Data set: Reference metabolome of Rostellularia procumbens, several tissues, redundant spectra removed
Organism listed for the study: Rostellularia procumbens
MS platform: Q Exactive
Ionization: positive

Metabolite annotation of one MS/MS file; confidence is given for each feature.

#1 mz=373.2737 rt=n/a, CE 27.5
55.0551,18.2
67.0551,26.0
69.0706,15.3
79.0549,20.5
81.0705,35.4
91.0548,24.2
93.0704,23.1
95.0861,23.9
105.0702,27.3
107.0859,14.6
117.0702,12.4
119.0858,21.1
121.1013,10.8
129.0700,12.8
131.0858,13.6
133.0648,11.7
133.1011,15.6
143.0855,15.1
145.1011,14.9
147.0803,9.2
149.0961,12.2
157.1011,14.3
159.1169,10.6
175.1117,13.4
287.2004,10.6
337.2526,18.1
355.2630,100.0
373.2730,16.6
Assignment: Main product ions: 355.2630 C24H35O2+, 81.0705 C6H9+. The ion is C24H37O3+.

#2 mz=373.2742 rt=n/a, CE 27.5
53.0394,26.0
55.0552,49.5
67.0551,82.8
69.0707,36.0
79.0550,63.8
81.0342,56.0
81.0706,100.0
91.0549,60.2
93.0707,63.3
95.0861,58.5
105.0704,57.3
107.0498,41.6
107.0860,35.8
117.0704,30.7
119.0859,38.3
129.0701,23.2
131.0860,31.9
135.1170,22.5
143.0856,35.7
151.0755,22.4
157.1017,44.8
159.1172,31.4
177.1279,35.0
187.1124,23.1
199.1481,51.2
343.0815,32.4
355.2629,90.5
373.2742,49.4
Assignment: Main product ions: 355.2629 C24H35O2+, 81.0706 C6H9+, 79.0550 C6H7+, 67.0551 C5H7+. The ion is C24H37O3+.
Structure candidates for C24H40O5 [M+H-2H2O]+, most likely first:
- Butaprost, CCCC1(C(O)CC=CC2C(O)CC(=O)C2CCCCCCC(=O)OC)CCC1 (0.14)
- other (0.86)

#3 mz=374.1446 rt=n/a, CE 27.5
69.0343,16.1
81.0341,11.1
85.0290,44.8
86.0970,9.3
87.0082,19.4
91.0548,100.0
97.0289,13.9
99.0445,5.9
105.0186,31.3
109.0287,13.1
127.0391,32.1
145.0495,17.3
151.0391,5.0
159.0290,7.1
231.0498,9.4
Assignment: Peaks explained: 127.0391 C6H7O3+, 91.0548 C7H7+, 85.0290 C4H5O2+. The ion is C16H24NO9+. Class: Organooxygen compounds.
